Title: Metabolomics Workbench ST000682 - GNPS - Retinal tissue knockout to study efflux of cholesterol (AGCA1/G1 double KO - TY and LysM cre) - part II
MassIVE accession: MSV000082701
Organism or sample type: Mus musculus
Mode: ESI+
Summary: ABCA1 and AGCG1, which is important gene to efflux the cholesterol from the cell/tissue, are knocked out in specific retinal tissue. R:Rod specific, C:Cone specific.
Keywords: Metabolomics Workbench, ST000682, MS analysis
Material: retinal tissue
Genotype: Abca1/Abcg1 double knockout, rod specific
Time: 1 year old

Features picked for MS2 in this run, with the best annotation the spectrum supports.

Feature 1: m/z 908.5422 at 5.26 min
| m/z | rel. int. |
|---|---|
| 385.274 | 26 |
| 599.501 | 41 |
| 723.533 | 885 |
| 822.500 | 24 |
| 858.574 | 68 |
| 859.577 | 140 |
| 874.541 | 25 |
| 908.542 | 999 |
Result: phosphatidylserine; PS 46:12; C52H78NO10P; [M+H]+. Only the total of carbons and double bonds is known.
Peak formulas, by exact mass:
908.542 precursor
599.501 C39H67O4+

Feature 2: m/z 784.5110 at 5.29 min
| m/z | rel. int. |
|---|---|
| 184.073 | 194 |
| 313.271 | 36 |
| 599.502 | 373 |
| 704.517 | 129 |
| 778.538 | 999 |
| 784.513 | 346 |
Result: phosphatidylserine; PS 36:4; C42H74NO10P; [M+H]+.
Peak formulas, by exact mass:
784.513 precursor
599.502 C39H67O4+

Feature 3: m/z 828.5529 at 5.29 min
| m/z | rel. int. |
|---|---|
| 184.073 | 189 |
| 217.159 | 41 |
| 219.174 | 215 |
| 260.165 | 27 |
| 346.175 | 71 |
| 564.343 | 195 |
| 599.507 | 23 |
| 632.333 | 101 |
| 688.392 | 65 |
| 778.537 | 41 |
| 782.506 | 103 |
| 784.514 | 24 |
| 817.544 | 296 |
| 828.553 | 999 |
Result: PC 40:9, C48H78NO8P, [M+H]+; phosphatidylcholine by its class-specific fragments.
Peak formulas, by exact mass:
828.553 precursor
778.537 C44H77NO8P+ loss of C4H2
632.333 C34H51NO8P+
564.343 C31H51NO6P+
260.165 C16H22NO2+
219.174 C15H23O+
217.159 C15H21O+
184.073 C5H15NO4P+

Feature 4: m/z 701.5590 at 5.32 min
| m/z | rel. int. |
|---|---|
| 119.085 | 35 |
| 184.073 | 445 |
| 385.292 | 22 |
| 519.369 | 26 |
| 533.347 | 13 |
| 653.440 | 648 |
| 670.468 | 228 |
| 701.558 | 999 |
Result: SM 34:2;O2, C39H77N2O6P, [M+H]+; sphingomyelin by its class-specific fragments. Only the total of carbons and double bonds is known.
Peak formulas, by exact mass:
701.558 precursor
184.073 C5H15NO4P+
119.085 C9H11+

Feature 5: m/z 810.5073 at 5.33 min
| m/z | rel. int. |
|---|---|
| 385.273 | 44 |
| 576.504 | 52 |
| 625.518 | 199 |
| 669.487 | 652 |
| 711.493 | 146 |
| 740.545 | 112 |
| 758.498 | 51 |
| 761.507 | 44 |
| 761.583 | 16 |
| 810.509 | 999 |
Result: [M+H]+ of PE 42:11, C47H72NO8P (rule-based lipid annotation).
Peak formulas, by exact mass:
810.509 precursor
669.487 C45H65O4+
625.518 C41H69O4+

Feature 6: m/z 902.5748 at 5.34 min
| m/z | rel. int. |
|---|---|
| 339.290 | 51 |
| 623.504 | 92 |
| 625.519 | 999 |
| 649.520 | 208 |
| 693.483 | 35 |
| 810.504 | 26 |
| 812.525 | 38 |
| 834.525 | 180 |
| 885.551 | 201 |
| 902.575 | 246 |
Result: Ion formula C47H85NO13P+; adduct and structure open.
Peak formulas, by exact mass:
902.575 precursor
885.551 C47H82O13P+ loss of NH3
834.525 C46H77NO10P+ loss of CH8O3
339.290 C21H39O3+

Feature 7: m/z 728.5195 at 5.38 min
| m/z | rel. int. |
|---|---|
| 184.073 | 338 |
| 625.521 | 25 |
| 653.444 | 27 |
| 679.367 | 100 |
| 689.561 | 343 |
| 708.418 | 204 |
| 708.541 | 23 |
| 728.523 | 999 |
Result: Fragments are those of a phosphatidylcholine. Mass fits PC 32:3, C40H74NO8P, as [M+H]+.
Peak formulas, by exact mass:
728.523 precursor
184.073 C5H15NO4P+

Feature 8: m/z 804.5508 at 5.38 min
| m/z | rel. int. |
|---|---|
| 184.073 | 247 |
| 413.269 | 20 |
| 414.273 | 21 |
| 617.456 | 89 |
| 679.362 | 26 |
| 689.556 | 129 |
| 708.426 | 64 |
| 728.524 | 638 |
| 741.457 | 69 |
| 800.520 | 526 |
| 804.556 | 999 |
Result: Lipid PC 38:7 (C46H78NO8P, [M+H]+); chains and positions are not fixed.
Peak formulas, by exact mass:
804.556 precursor
728.524 C40H75NO8P+ loss of C6H4
184.073 C5H15NO4P+

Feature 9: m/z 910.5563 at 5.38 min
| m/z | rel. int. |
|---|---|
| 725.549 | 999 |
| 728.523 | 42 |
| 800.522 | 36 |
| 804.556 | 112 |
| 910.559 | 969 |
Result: Lipid: PS 46:11 (C52H80NO10P, [M+H]+).

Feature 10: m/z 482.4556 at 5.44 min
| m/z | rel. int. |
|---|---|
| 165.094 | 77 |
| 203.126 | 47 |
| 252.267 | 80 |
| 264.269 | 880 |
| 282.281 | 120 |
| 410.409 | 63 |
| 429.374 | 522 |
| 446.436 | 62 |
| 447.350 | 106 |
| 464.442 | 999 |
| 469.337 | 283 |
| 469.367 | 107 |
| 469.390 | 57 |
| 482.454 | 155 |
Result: Level 3: Cer 18:1;O2/12:0 | C30H59NO3 | [M+H]+.
Peak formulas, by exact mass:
482.454 precursor
446.436 C30H56NO+ loss of 2 H2O
282.281 C18H36NO+
264.269 C18H34N+
252.267 C17H34N+

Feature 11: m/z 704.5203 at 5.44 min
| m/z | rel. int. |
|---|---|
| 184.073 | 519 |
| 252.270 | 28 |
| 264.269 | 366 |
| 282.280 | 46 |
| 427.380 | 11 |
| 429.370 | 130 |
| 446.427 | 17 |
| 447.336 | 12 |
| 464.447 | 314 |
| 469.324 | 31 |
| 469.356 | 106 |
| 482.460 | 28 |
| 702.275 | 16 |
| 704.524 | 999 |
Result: Lipid: PC 30:1 (C38H74NO8P, [M+H]+). Only the total of carbons and double bonds is known.
Peak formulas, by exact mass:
704.524 precursor
464.447 C30H58NO2+
282.280 C18H36NO+
264.269 C18H34N+
252.270 C17H34N+
184.073 C5H15NO4P+

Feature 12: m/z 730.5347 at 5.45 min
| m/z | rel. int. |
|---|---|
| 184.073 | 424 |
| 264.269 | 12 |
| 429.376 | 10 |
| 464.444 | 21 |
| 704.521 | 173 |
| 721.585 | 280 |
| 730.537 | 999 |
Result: [M+H]+ of PC 32:2, C40H76NO8P (rule-based lipid annotation).
Peak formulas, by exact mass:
730.537 precursor
704.521 C38H75NO8P+ loss of C2H2
464.444 C30H58NO2+
184.073 C5H15NO4P+

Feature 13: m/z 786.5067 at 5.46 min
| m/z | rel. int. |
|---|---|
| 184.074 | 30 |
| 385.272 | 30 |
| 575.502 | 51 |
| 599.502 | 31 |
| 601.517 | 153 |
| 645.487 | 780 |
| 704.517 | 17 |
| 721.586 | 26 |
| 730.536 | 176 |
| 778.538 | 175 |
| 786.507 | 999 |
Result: Lipid: PE 40:9 (C45H72NO8P, [M+H]+). Only the total of carbons and double bonds is known.
Peak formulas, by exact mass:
786.507 precursor
645.487 C43H65O4+
601.517 C39H69O4+
575.502 C37H67O4+

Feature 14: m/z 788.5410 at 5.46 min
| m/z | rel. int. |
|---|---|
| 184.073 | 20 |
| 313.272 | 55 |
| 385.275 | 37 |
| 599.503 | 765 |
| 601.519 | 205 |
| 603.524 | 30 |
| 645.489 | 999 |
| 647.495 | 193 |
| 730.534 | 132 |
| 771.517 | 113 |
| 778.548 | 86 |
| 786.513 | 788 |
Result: Ion formula C42H79NO10P+; adduct and structure open.
Peak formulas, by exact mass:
771.517 C42H76O10P+ loss of NH3
730.534 C40H77NO8P+ loss of C2H2O2
601.519 C39H69O4+
599.503 C39H67O4+
313.272 C19H37O3+

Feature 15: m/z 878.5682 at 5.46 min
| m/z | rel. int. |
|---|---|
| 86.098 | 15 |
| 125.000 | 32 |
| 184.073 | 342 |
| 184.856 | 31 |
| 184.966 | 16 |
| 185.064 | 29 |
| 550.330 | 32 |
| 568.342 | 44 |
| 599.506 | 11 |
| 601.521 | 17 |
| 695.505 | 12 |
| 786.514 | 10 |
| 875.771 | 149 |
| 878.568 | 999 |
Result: [M+H]+ of PC 44:12, C52H80NO8P (rule-based lipid annotation).
Peak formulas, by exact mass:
878.568 precursor
601.521 C39H69O4+
550.330 C30H49NO6P+
184.073 C5H15NO4P+
125.000 C2H6O4P+

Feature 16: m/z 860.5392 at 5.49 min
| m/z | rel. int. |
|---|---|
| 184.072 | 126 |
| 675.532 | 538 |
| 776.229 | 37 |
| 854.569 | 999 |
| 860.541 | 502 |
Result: Lipid: PS 42:8 (C48H78NO10P, [M+H]+).

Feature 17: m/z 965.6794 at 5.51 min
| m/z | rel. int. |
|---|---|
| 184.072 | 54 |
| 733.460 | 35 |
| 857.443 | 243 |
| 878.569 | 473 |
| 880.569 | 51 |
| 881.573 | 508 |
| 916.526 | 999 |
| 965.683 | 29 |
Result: No annotation.

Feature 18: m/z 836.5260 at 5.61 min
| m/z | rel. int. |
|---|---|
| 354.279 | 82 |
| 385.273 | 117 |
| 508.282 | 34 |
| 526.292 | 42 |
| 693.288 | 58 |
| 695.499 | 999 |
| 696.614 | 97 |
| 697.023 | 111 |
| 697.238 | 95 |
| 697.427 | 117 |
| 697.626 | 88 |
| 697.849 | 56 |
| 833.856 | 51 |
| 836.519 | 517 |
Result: PE 44:12, C49H74NO8P, [M+H]+; phosphatidylethanolamine by its class-specific fragments.

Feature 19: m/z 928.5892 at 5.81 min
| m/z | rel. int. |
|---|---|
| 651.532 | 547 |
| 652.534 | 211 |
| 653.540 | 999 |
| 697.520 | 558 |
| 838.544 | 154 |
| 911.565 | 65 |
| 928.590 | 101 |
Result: Ion formula C49H87NO13P+; adduct and structure open. Class: Glycerophospholipids.
Peak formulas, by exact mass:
928.590 precursor
911.565 C49H84O13P+ loss of NH3

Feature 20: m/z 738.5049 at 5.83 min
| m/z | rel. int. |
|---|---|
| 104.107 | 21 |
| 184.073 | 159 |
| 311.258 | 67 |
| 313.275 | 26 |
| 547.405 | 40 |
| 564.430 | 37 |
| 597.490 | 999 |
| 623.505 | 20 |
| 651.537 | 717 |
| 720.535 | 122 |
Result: Ion formula C41H73NO8P+; adduct and structure open. Class: Glycerophospholipids.
Peak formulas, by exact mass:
597.490 C39H65O4+
311.258 C19H35O3+
184.073 C5H15NO4P+

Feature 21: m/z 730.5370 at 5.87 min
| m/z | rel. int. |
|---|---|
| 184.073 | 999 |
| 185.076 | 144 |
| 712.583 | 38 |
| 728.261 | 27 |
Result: Fragments are those of a phosphatidylcholine. Mass fits PC 32:2, C40H76NO8P, as [M+H]+. Sum composition; the individual chains are not resolved.
Peak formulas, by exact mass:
184.073 C5H15NO4P+

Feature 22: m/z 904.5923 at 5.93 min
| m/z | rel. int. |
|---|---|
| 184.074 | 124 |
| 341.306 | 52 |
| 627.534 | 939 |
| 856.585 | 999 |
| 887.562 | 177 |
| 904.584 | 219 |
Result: Level 3: PI 38:4 | C47H83O13P | [M+NH4]+.
Peak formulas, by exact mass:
904.584 precursor
887.562 C47H84O13P+ loss of NH3
627.534 C41H71O4+
341.306 C21H41O3+

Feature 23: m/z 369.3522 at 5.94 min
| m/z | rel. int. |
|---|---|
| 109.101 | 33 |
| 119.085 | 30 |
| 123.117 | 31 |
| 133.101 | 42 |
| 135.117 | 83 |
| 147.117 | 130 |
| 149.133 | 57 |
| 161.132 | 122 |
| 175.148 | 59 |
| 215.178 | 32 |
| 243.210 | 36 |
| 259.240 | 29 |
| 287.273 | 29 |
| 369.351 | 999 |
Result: Ion formula C27H45+; adduct and structure open. Class: Steroids and steroid derivatives.
Peak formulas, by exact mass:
369.351 precursor
287.273 C21H35+ loss of C6H10
243.210 C18H27+
175.148 C13H19+
161.132 C12H17+
149.133 C11H17+
147.117 C11H15+
135.117 C10H15+
133.101 C10H13+
123.117 C9H15+
119.085 C9H11+
109.101 C8H13+

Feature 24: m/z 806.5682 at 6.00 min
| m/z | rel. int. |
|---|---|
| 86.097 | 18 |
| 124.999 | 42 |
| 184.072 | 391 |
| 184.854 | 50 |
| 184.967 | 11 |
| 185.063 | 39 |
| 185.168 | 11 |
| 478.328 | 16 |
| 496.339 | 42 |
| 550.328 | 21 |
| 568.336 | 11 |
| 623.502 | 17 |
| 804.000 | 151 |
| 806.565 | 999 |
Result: Fragments are those of a phosphatidylcholine. Mass fits PC 38:6, C46H80NO8P, as [M+H]+.
Peak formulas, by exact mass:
806.565 precursor
550.328 C30H49NO6P+
496.339 C24H51NO7P+
478.328 C24H49NO6P+
184.072 C5H15NO4P+
124.999 C2H6O4P+
86.097 C5H12N+

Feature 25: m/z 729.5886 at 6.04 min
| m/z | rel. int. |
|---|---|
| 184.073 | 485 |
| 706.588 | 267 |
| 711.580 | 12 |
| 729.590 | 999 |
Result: sphingomyelin; SM 36:2;O2; C41H81N2O6P; [M+H]+.
Peak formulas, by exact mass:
729.590 precursor
184.073 C5H15NO4P+

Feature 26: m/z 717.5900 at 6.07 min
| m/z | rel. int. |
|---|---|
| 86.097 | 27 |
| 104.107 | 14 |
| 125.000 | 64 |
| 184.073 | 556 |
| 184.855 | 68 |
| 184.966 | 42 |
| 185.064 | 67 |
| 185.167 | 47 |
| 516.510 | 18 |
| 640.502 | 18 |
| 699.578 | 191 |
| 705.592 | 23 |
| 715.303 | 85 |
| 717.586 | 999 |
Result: [M+H]+ of SM 35:1;O2, C40H81N2O6P (rule-based lipid annotation).
Peak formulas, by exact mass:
717.586 precursor
699.578 C40H80N2O5P+ loss of H2O
184.073 C5H15NO4P+
125.000 C2H6O4P+
86.097 C5H12N+

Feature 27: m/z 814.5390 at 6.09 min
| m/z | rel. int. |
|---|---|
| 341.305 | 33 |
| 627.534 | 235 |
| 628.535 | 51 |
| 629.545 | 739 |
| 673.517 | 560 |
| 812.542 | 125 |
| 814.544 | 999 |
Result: PE 42:9, C47H76NO8P, [M+H]+; phosphatidylethanolamine by its class-specific fragments.
Peak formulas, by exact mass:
627.534 C41H71O4+
341.305 C21H41O3+

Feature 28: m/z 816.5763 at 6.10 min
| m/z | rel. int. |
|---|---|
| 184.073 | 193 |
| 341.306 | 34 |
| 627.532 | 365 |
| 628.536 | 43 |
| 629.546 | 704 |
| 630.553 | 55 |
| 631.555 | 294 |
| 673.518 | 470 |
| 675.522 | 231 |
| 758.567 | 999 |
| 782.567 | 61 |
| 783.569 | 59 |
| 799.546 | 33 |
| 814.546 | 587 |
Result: Precursor ion composition C44H83NO10P+; no structure assigned.
Peak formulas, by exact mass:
758.567 C42H81NO8P+ loss of C2H2O2
675.522 C41H71O7+
673.518 C38H74O7P+
629.546 C41H73O4+
627.532 C41H71O4+
184.073 C5H15NO4P+

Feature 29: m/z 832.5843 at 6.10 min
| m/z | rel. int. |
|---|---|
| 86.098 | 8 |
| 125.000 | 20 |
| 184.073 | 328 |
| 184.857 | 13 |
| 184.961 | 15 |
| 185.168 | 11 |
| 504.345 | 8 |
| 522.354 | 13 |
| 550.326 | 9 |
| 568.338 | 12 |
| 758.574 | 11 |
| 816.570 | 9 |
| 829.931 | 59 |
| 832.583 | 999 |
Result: Level 3: PC 40:7 | C48H82NO8P | [M+H]+.
Peak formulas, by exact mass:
832.583 precursor
522.354 C26H53NO7P+
184.073 C5H15NO4P+
125.000 C2H6O4P+

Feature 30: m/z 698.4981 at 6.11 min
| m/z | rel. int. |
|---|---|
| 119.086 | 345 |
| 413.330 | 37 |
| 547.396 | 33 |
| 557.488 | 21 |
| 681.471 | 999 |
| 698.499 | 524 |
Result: Best ion formula, uncertain: C42H68NO7+.
Peak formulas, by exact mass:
698.499 precursor
681.471 C42H65O7+ loss of NH3
119.086 C9H11+
